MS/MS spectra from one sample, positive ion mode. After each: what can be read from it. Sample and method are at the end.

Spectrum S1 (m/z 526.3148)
(88.040 983) [C3H6NO2+]
(89.059 249)
(98.983 266)
(104.107 1505) [C5H14NO+]
(106.050 2115) [C3H8NO3+]
(121.066 209)
(125.000 458) [C2H6O4P+]
(133.085 231)
(155.011 1498) [C3H8O5P+]
(165.093 278)
(173.022 1384) [C3H10O6P+]
(184.074 4819) [C5H15NO4P+]
(185.077 458)
(247.203 261)
(260.054 318)
(291.233 249)
(341.254 296)
(341.305 10000) [C21H41O3+]
(342.313 1956)
(343.311 227)
(354.302 1180) [C21H40NO3+]
(421.273 1061) [C21H42O6P+]
(422.277 239)
(508.305 1478) [C24H47NO8P+]
(509.310 296)
(523.305 591)
(524.371 4863)
(526.313 3259) [C24H49NO9P+ precursor]
Assignment: Lipid LPS 18:0 (C24H48NO9P, [M+H]+); chains and positions are not fixed. RT 301 s.

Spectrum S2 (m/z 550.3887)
(104.106 1989)
(125.001 175)
(133.974 181)
(135.975 186)
(136.062 257)
(147.077 186)
(184.007 257)
(184.074 8623) [C5H15NO4P+]
(185.080 345) [C9H13O4+]
(188.089 214)
(258.118 460)
(270.316 197)
(367.323 745) [C23H43O3+]
(425.126 197)
(461.234 219)
(461.264 192)
(462.291 186)
(471.769 175)
(479.247 208)
(495.940 197)
(509.115 203)
(528.503 208)
(530.384 186)
(530.993 214)
(532.378 279)
(536.999 230)
(547.404 192)
(550.389 10000) [C28H57NO7P+ precursor]
Assignment: Level 3: LPC 20:1 | C28H56NO7P | [M+H]+. RT 317 s.

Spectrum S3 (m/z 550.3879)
(86.097 293) [C5H12N+]
(104.108 2642)
(125.000 779) [C2H6O4P+]
(136.979 146)
(184.029 146)
(184.073 7109) [C5H15NO4P+]
(185.075 368)
(236.235 156)
(258.115 175)
(319.653 146)
(352.754 151)
(367.323 449)
(479.254 208)
(527.002 477)
(529.718 151)
(532.375 714) [C28H55NO6P+]
(533.378 321)
(547.359 189)
(548.294 312)
(550.389 10000) [C28H57NO7P+ precursor]
Assignment: Lipid: LPC 20:1 (C28H56NO7P, [M+H]+). The chain is known only by its carbons and double bonds. RT 318 s.

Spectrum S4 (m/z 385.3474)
(111.118 517) [C8H15+]
(120.068 470)
(121.099 446)
(127.114 452)
(133.100 1815)
(134.111 540)
(135.116 1175) [C10H15+]
(137.133 523) [C10H17+]
(145.103 493)
(147.118 1627) [C11H15+]
(151.112 1199) [C10H15O+]
(159.116 752) [C12H15+]
(161.131 1433)
(163.114 570)
(173.133 699) [C13H17+]
(175.151 858)
(177.163 446) [C13H21+]
(203.179 1169) [C15H23+]
(213.164 758) [C16H21+]
(215.180 640) [C16H23+]
(243.206 723)
(255.212 1833) [C19H27+]
(283.242 1750) [C21H31+]
(343.196 1263)
(361.204 1556)
(367.336 10000) [C27H43+]
(368.342 2761)
(385.347 5474) [C27H45O+ precursor]
Assignment: The ion is C27H45O+. Likely class: Steroids and steroid derivatives. RT 401 s.
Ranked candidates: Previtamin D3, CC1=C(C=CC2=CCCC3(C)C2CCC3C(C)CCCC(C)C)CC(O)CC1 as [M+H]+: 0.09; Vitamin D3, C=C1CCC(O)CC1=CC=C1CCCC2(C)C1CCC2C(C)CCCC(C)C as [M+H]+: 0.06; CC(C)CCCC(C)C1CCC2C3CC4OC45CC(O)CCC5(C)C3CCC12C as [M+H-H2O]+: 0.06; none of these: 0.79

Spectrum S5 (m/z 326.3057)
(75.044 861) [C3H7O2+]
(83.088 1080)
(97.100 916)
(101.062 641)
(125.096 714) [C8H13O+]
(135.117 568) [C10H15+]
(137.135 568)
(149.118 641)
(167.140 1154)
(219.200 1190)
(221.149 659)
(243.236 732)
(243.883 824)
(256.764 659)
(260.097 586)
(261.893 861)
(263.875 549)
(267.269 3003) [C18H35O+]
(268.276 970)
(285.070 604)
(285.279 10000) [C18H37O2+]
(286.284 1813)
(303.291 3845)
(303.944 623)
(304.289 623)
(304.897 623)
(305.303 696)
(324.182 897)
Assignment: The ion is C20H40NO2+. RT 518 s.
Ranked candidates for C20H36O2 [M+NH4]+: Sclareol, C=CC(C)(O)CCC1C(C)(O)CCC2C(C)(C)CCCC21C: 0.30; Labd-13-ene-8,15-diol, CC(=CCO)CCC1C(C)(O)CCC2C(C)(C)CCCC21C: 0.04; none of these: 0.66

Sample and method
Source: Mus musculus
MS platform: Bruker impact HD (Q-TOF)
Preparation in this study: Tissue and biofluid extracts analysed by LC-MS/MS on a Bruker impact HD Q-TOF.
Treatment: saline (vehicle control)
Material: maternal brain
Time: embryonic day 17.5
Study: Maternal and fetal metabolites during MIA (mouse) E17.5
Tags: Microbiome, pregnancy, fetomaternal
Repository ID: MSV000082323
